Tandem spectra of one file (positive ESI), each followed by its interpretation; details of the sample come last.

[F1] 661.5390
- 57.0708,104 C4H9+
- 71.0863,218 C5H11+
- 81.0706,60 C6H9+
- 83.0863,53 C6H11+
- 85.1018,63 C6H13+
- 95.0862,119 C7H11+
- 97.1018,54 C7H13+
- 99.0811,132 C6H11O+
- 109.1018,89 C8H13+
- 117.0915,56 C6H13O2+
- 211.2059,47 C14H27O+
- 383.3163,326
- 405.2983,212 C23H42NaO4+
- 411.3476,192
- 433.3298,131 C25H46NaO4+
- 523.4734,285
- 545.4555,154 C33H62NaO4+
- 661.5390,999 precursor
Assignment: Best ion formula, uncertain: C39H74NaO6+. Retention 916 s. Energy setting: 27.5.

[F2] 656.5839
- 57.0708,354 C4H9+
- 67.0551,94 C5H7+
- 71.0863,353 C5H11+
- 81.0706,199 C6H9+
- 83.0862,123 C6H11+
- 85.1019,264 C6H13+
- 95.0861,445 C7H11+
- 97.1017,87 C7H13+
- 109.1017,291 C8H13+
- 123.1172,91
- 137.1327,56
- 155.1433,166 C10H19O+
- 183.1747,255 C12H23O+
- 201.1853,79 C12H25O2+
- 211.2060,72 C14H27O+
- 411.3476,343 C25H47O4+
- 439.3791,999 C27H51O4+
- 467.4104,388 C29H55O4+
Assignment: triacylglycerol; TG 36:0; C39H74O6; [M+NH4]+. Retention 892 s. Energy setting: 27.5.

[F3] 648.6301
- 96.9625,32
- 252.2689,101 C17H34N+
- 264.2690,999 C18H34N+
- 282.2796,163 C18H36NO+
- 442.2954,30
Assignment: Level 3: Cer 18:1;O2/24:1 | C42H81NO3 | [M+H]+. Double-bond positions are not determined. Retention 913 s. Energy setting: 27.5.

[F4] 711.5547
- 57.0708,40 C4H9+
- 65.9103,50
- 67.0550,50 C5H7+
- 69.0706,40 C5H9+
- 71.0499,68 C4H7O+
- 81.0706,86 C6H9+
- 83.0862,47 C6H11+
- 95.0861,85 C7H11+
- 109.1017,58 C8H13+
- 135.1172,40
- 407.3164,120
- 409.3321,162
- 429.2985,132 C25H42NaO4+
- 431.3141,124 C25H44NaO4+
- 489.3944,51
- 601.5200,108
- 623.5021,101 C39H68NaO4+
- 711.5544,999 precursor
Assignment: Best ion formula, uncertain: C43H76NaO6+. Retention 844 s. Energy setting: 27.5.

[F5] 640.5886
- 57.0708,250 C4H9+
- 69.0707,210 C5H9+
- 71.0864,213 C5H11+
- 81.0706,218 C6H9+
- 83.0863,289 C6H11+
- 85.1019,162 C6H13+
- 89.0604,293
- 95.0862,330 C7H11+
- 97.1018,207 C7H13+
- 107.0861,124 C8H11+
- 109.1017,236 C8H13+
- 121.1016,215
- 133.0862,310
- 135.1171,596
- 149.1328,127
- 339.2899,999 C21H39O3+
- 341.3055,945 C21H41O3+
- 605.5513,496 C39H73O4+
Assignment: DG 18:0_18:1, C39H74O5, [M+NH4]+; diacylglycerol by its class-specific fragments. Retention 893 s. Energy setting: 27.5.

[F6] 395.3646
- 81.0706,17
- 89.0604,89
- 95.0861,29 C7H11+
- 96.9636,34
- 107.9672,17
- 109.1017,25 C8H13+
- 123.1174,19
- 123.9411,23
- 133.0863,51
- 135.1172,56
- 164.9211,17
- 180.1750,23 C12H22N+
- 195.1232,24
- 197.2017,328 C12H25N2+
- 198.1854,16
- 377.3533,524 C24H45N2O+
- 395.3641,999 precursor
Assignment: Best ion formula, uncertain: C24H47N2O2+. Retention 867 s. Energy setting: 27.5.

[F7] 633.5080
- 57.0708,111 C4H9+
- 71.0500,104 C4H7O+
- 71.0862,117 C5H11+
- 81.0705,101 C6H9+
- 83.0862,75 C6H11+
- 85.1018,90 C6H13+
- 89.0603,70
- 95.0861,112 C7H11+
- 96.9645,190
- 109.1017,87 C8H13+
- 123.1172,67
- 355.2849,312
- 377.2661,187
- 383.3164,180
- 405.2978,161
- 523.4729,346
- 545.4553,147 C33H62NaO4+
- 633.5072,999 precursor
Assignment: C37H70NaO6+; most likely C37H70O6 as [M+Na]+. No structure assigned. Class: Glycerolipids. Retention 846 s. Energy setting: 27.5.

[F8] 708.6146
- 57.0708,469 C4H9+
- 67.0550,394 C5H7+
- 71.0863,591 C5H11+
- 81.0706,796 C6H9+
- 83.0862,375 C6H11+
- 85.1019,328 C6H13+
- 95.0862,954 C7H11+
- 97.1018,226 C7H13+
- 109.1017,523 C8H13+
- 121.1016,237
- 123.1172,267
- 155.1433,385 C10H19O+
- 183.1748,264 C12H23O+
- 409.3320,363 C25H45O4+
- 411.3476,999 C25H47O4+
- 437.3633,357 C27H49O4+
- 491.4106,961 C31H55O4+
- 519.4420,738 C33H59O4+
Assignment: [M+NH4]+ of TG 40:2, C43H78O6 (rule-based lipid annotation). Retention 900 s. Energy setting: 27.5.

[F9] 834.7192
- 67.0550,236 C5H7+
- 71.0863,377 C5H11+
- 81.0706,430 C6H9+
- 83.0862,272 C6H11+
- 95.0861,591 C7H11+
- 97.1018,230 C7H13+
- 99.0810,315 C6H11O+
- 109.1017,361 C8H13+
- 121.1017,255
- 123.1172,230
- 135.1171,210
- 147.1171,264 C11H15+
- 279.2323,338 C18H31O2+
- 521.4576,999 C33H61O4+
- 535.4365,318 C33H59O5+
- 563.4678,202 C35H63O5+
- 589.4840,227 C37H65O5+
- 617.5146,316 C39H69O5+
Assignment: Composition C51H96NO7+; not identified further. Class: Glycerolipids. Retention 901 s. Energy setting: 27.5.

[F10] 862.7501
- 67.0551,463 C5H7+
- 69.0707,394 C5H9+
- 71.0863,365 C5H11+
- 81.0706,999 C6H9+
- 83.0862,517 C6H11+
- 85.1019,267 C6H13+
- 95.0861,918 C7H11+
- 97.1018,473 C7H13+
- 109.1017,745 C8H13+
- 121.1015,502
- 123.1172,382
- 135.1171,490
- 149.1330,297
- 237.2216,267 C16H29O+
- 547.4731,792 C35H63O4+
- 563.5040,301
- 573.4889,619 C37H65O4+
- 575.5034,234
Assignment: Composition C53H100NO7+; not identified further. Class: Glycerolipids. Retention 897 s. Energy setting: 27.5.

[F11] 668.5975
- 57.0708,16 C4H9+
- 69.0707,13 C5H9+
- 71.0864,10 C5H11+
- 81.0706,14 C6H9+
- 83.0862,12 C6H11+
- 89.0604,8
- 95.0861,21 C7H11+
- 96.9630,11
- 96.9662,9
- 109.1018,14 C8H13+
- 121.1017,14
- 133.0865,11
- 226.9521,21
- 243.9423,21
- 283.2641,18 C18H35O2+
- 311.2949,18 C20H39O2+
- 581.2416,7
- 668.5963,999 precursor
Assignment: Lipid Cer 42:3;O2 (C42H79NO3, [M+Na]+); chains and positions are not fixed. This ion alone may not settle the call. Retention 832 s. Energy setting: 27.5.

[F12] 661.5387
- 57.0708,133 C4H9+
- 71.0863,144 C5H11+
- 81.0706,84 C6H9+
- 83.0862,38 C6H11+
- 85.1019,96 C6H13+
- 95.0861,170 C7H11+
- 109.1016,92 C8H13+
- 155.1433,81 C10H19O+
- 183.1747,94 C12H23O+
- 211.2061,37 C14H27O+
- 383.3161,48
- 411.3474,167
- 433.3295,111 C25H46NaO4+
- 439.3790,345
- 461.3608,227 C27H50NaO4+
- 467.4104,203
- 489.3924,120 C29H54NaO4+
- 661.5385,999 precursor
Assignment: Best ion formula, uncertain: C39H74NaO6+. Retention 895 s. Energy setting: 27.5.

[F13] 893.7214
- 67.0551,34 C5H7+
- 81.0705,47 C6H9+
- 83.0862,43 C6H11+
- 95.0861,64 C7H11+
- 96.9633,25
- 97.1017,23 C7H13+
- 109.1016,49 C8H13+
- 121.1016,25
- 135.1171,25
- 293.2091,193 C16H30NaO3+
- 319.2253,45 C18H32NaO3+
- 578.5239,31
- 611.4653,197 C37H64NaO5+
- 613.4811,162 C37H66NaO5+
- 623.5002,27
- 637.4797,25
- 639.4944,38
- 893.7206,999 precursor
Assignment: Best ion formula, uncertain: C55H98NaO7+. Retention 920 s. Energy setting: 27.5.

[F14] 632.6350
- 69.0707,64 C5H9+
- 81.0706,44 C6H9+
- 83.0863,67 C6H11+
- 95.0862,42 C7H11+
- 97.1018,59 C7H13+
- 109.1017,32
- 266.2847,999 C18H36N+
- 284.2952,110 C18H38NO+
- 614.6247,234 C42H80NO+
Assignment: Composition C42H82NO2+; not identified further. Retention 893 s. Energy setting: 27.5.

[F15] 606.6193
- 69.0707,47 C5H9+
- 83.0862,44 C6H11+
- 95.0862,38
- 97.1018,44 C7H13+
- 266.2847,999 C18H36N+
- 284.2952,121 C18H38NO+
- 340.3578,277 C22H46NO+
- 588.6088,242 C40H78NO+
Assignment: Composition C40H80NO2+; not identified further. Class: Sphingolipids. Retention 917 s. Energy setting: 27.5.

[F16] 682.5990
- 57.0708,542 C4H9+
- 67.0551,243 C5H7+
- 69.0707,314 C5H9+
- 71.0864,867 C5H11+
- 81.0706,528 C6H9+
- 83.0863,412 C6H11+
- 85.1019,340 C6H13+
- 95.0861,749 C7H11+
- 97.1018,333 C7H13+
- 99.0810,639 C6H11O+
- 109.1017,503 C8H13+
- 121.1016,261
- 123.1172,251
- 383.3161,871 C23H43O4+
- 409.3318,417 C25H45O4+
- 437.3634,999 C27H49O4+
- 465.3947,363 C29H53O4+
- 549.4888,645 C35H65O4+
Assignment: Level 3: TG 38:1 | C41H76O6 | [M+NH4]+. Retention 903 s. Energy setting: 27.5.

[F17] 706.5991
- 57.0708,155 C4H9+
- 67.0551,375 C5H7+
- 69.0707,219 C5H9+
- 71.0500,484 C4H7O+
- 81.0706,547 C6H9+
- 83.0862,297 C6H11+
- 89.0604,231
- 95.0862,570 C7H11+
- 97.1018,184 C7H13+
- 109.1017,343 C8H13+
- 121.1016,229
- 123.1172,223
- 135.1172,280
- 263.2374,161 C18H31O+
- 265.2531,169 C18H33O+
- 407.3164,911 C25H43O4+
- 409.3320,999 C25H45O4+
- 601.5201,383 C39H69O4+
Assignment: [M+NH4]+ of TG 40:3, C43H76O6 (rule-based lipid annotation). Only the total of carbons and double bonds is known. Retention 849 s. Energy setting: 27.5.

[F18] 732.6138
- 67.0550,644 C5H7+
- 69.0707,379 C5H9+
- 71.0863,774 C5H11+
- 81.0706,999 C6H9+
- 83.0863,422 C6H11+
- 93.0706,346 C7H9+
- 95.0862,934 C7H11+
- 97.1018,306 C7H13+
- 99.0811,859 C6H11O+
- 109.1017,540 C8H13+
- 121.1016,639
- 135.1171,521
- 261.2217,312 C18H29O+
- 433.3324,553 C27H45O4+
- 435.3477,811 C27H47O4+
- 437.3634,998 C27H49O4+
- 515.4108,304 C33H55O4+
- 599.5048,614 C39H67O4+
Assignment: Lipid: TG 42:4 (C45H78O6, [M+NH4]+). Only the total of carbons and double bonds is known. Retention 852 s. Energy setting: 27.5.

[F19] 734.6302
- 57.0708,488 C4H9+
- 67.0551,570 C5H7+
- 69.0707,300 C5H9+
- 71.0863,539 C5H11+
- 81.0706,758 C6H9+
- 83.0862,346 C6H11+
- 93.0705,293 C7H9+
- 95.0861,999 C7H11+
- 109.1017,588 C8H13+
- 121.1016,332
- 123.1172,287
- 135.1171,627
- 435.3476,322 C27H47O4+
- 437.3633,832 C27H49O4+
- 439.3790,453 C27H51O4+
- 489.3947,530 C31H53O4+
- 517.4262,536 C33H57O4+
- 547.4730,343 C35H63O4+
Assignment: Lipid: TG 42:3 (C45H80O6, [M+NH4]+). Retention 919 s. Energy setting: 27.5.

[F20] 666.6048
- 57.0708,98 C4H9+
- 67.0550,161 C5H7+
- 69.0706,214 C5H9+
- 81.0706,265 C6H9+
- 83.0862,254 C6H11+
- 95.0861,291 C7H11+
- 97.1018,230 C7H13+
- 109.1017,177 C8H13+
- 111.1172,93 C8H15+
- 121.1015,192
- 123.1173,114
- 135.1171,193
- 149.1328,73
- 265.2529,150 C18H33O+
- 293.2841,89
- 339.2898,999 C21H39O3+
- 367.3212,882 C23H43O3+
- 631.5666,434
Assignment: diacylglycerol; DG 18:1_20:1; C41H76O5; [M+NH4]+. Chain lengths come from the fragments; sn-positions and double-bond positions are open. Retention 879 s. Energy setting: 27.5.

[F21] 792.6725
- 57.0708,51 C4H9+
- 67.0550,260 C5H7+
- 69.0706,107 C5H9+
- 81.0706,199 C6H9+
- 83.0862,171 C6H11+
- 95.0861,270 C7H11+
- 97.1018,138 C7H13+
- 109.1017,590 C8H13+
- 111.1173,87 C8H15+
- 121.1016,126
- 135.1172,147
- 149.1328,66
- 155.1068,64 C9H15O2+
- 173.1176,192 C9H17O3+
- 247.2425,66 C18H31+
- 265.2530,193 C18H33O+
- 493.3897,999 C30H53O5+
- 603.5356,371 C39H71O4+
Assignment: Best ion formula, uncertain: C48H90NO7+. Retention 839 s. Energy setting: 27.5.

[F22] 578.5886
- 57.0708,57 C4H9+
- 67.0551,30
- 69.0707,72 C5H9+
- 71.0864,49 C5H11+
- 81.0706,55 C6H9+
- 83.0862,74 C6H11+
- 85.1019,35
- 95.0862,83 C7H11+
- 97.1018,64 C7H13+
- 109.1018,48 C8H13+
- 266.2847,999 C18H36N+
- 284.2952,113 C18H38NO+
- 312.3265,258 C20H42NO+
- 560.5779,216 C38H74NO+
Assignment: Composition C38H76NO2+; not identified further. Retention 835 s. Energy setting: 27.5.

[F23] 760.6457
- 57.0708,529 C4H9+
- 67.0551,666 C5H7+
- 69.0707,425 C5H9+
- 81.0706,904 C6H9+
- 83.0863,515 C6H11+
- 93.0706,385 C7H9+
- 95.0862,999 C7H11+
- 97.1018,324 C7H13+
- 107.0861,361 C8H11+
- 109.1017,704 C8H13+
- 121.1017,639
- 123.1173,347
- 135.1172,800
- 463.3792,749 C29H51O4+
- 465.3950,814 C29H53O4+
- 489.3951,466 C31H53O4+
- 517.4266,322 C33H57O4+
- 543.4423,287 C35H59O4+
Assignment: Lipid: TG 44:4 (C47H82O6, [M+NH4]+). Sum composition; the individual chains are not resolved. Retention 920 s. Energy setting: 27.5.

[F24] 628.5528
- 57.0708,122 C4H9+
- 71.0863,118 C5H11+
- 81.0706,69 C6H9+
- 83.0862,52 C6H11+
- 85.1019,58 C6H13+
- 95.0862,108 C7H11+
- 99.0810,58 C6H11O+
- 109.1017,81 C8H13+
- 127.1121,63 C8H15O+
- 250.2534,101 C17H32N+
- 262.2534,999 C18H32N+
- 280.2640,142 C18H34NO+
- 313.2743,72 C19H37O3+
- 355.2848,116 C21H39O4+
- 383.3163,105 C23H43O4+
- 411.3475,50 C25H47O4+
- 467.4109,91 C29H55O4+
- 495.4421,72 C31H59O4+
Assignment: Composition C37H74NO6+; not identified further. Class: Glycerolipids. Retention 834 s. Energy setting: 27.5.

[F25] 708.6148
- 57.0708,243 C4H9+
- 67.0550,272 C5H7+
- 69.0707,168 C5H9+
- 71.0863,656 C5H11+
- 81.0706,521 C6H9+
- 83.0862,258 C6H11+
- 95.0861,625 C7H11+
- 97.1017,200 C7H13+
- 99.0810,653 C6H11O+
- 109.1017,365 C8H13+
- 117.0914,170 C6H13O2+
- 123.1172,252
- 135.1171,179
- 263.2373,173 C18H31O+
- 409.3318,398 C25H45O4+
- 411.3474,826 C25H47O4+
- 435.3476,999 C27H47O4+
- 575.5043,553 C37H67O4+
Assignment: Level 3: TG 40:2 | C43H78O6 | [M+NH4]+. Retention 922 s. Energy setting: 27.5.

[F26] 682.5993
- 57.0708,210 C4H9+
- 67.0551,124 C5H7+
- 69.0707,180 C5H9+
- 71.0500,483 C4H7O+
- 71.0863,212 C5H11+
- 81.0706,233 C6H9+
- 83.0862,244 C6H11+
- 85.1019,130 C6H13+
- 89.0604,130
- 95.0861,346 C7H11+
- 97.1017,188 C7H13+
- 109.1016,232 C8H13+
- 121.1015,116
- 135.1171,146
- 265.2530,172 C18H33O+
- 383.3161,700 C23H43O4+
- 409.3320,999 C25H45O4+
- 577.5200,440 C37H69O4+
Assignment: C41H80NO6+; most likely C41H76O6 as [M+NH4]+. No structure assigned. Class: Glycerolipids. Retention 924 s. Energy setting: 27.5.

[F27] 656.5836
- 57.0708,332 C4H9+
- 69.0707,90 C5H9+
- 71.0863,704 C5H11+
- 81.0706,203 C6H9+
- 83.0862,161 C6H11+
- 85.1019,229 C6H13+
- 95.0861,364 C7H11+
- 97.1018,126 C7H13+
- 99.0810,473 C6H11O+
- 109.1017,232 C8H13+
- 111.1173,81 C8H15+
- 117.0914,172 C6H13O2+
- 123.1172,142
- 211.2059,135 C14H27O+
- 239.2373,82 C16H31O+
- 383.3162,999 C23H43O4+
- 411.3476,668 C25H47O4+
- 523.4733,628 C33H63O4+
Assignment: triacylglycerol; TG 36:0; C39H74O6; [M+NH4]+. Retention 914 s. Energy setting: 27.5.

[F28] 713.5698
- 57.0708,34 C4H9+
- 67.0550,38 C5H7+
- 69.0706,26 C5H9+
- 71.0863,84 C5H11+
- 81.0706,59 C6H9+
- 83.0862,38 C6H11+
- 95.0861,70 C7H11+
- 99.0810,76 C6H11O+
- 109.1017,46 C8H13+
- 409.3320,53
- 411.3477,114
- 431.3140,41 C25H44NaO4+
- 433.3298,87 C25H46NaO4+
- 435.3478,162
- 457.3296,152 C27H46NaO4+
- 575.5045,117
- 597.4864,121 C37H66NaO4+
- 713.5700,999 precursor
Assignment: C43H78NaO6+; most likely C43H78O6 as [M+Na]+. No structure assigned. Class: Glycerolipids. Retention 922 s. Energy setting: 27.5.

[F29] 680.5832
- 57.0708,172 C4H9+
- 67.0550,212 C5H7+
- 69.0707,120 C5H9+
- 71.0499,430 C4H7O+
- 71.0863,182 C5H11+
- 81.0706,369 C6H9+
- 83.0862,182 C6H11+
- 85.1018,132 C6H13+
- 89.0604,187
- 95.0861,425 C7H11+
- 97.1018,122 C7H13+
- 109.1017,259 C8H13+
- 123.1172,179
- 263.2373,195 C18H31O+
- 383.3161,779 C23H43O4+
- 407.3164,999 C25H43O4+
- 495.2666,140
- 575.5044,455 C37H67O4+
Assignment: Best ion formula, uncertain: C41H78NO6+. Retention 857 s. Energy setting: 27.5.

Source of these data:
Species: Homo sapiens
Acquired on: Thermo Q Exactive Orbitrap
Preparation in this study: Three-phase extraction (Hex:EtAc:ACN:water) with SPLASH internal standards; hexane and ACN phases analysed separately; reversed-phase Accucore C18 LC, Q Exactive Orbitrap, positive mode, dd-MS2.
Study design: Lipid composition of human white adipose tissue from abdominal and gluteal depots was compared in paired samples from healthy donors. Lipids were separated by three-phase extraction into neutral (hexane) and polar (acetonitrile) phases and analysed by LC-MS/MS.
Sample: material: adipose tissue; clinical group: healthy; extract: hexane phase (neutral lipids); chromatography: Reversed phase; Thermo Accucore C18 (150 x 2.1mm,2.6um)
Data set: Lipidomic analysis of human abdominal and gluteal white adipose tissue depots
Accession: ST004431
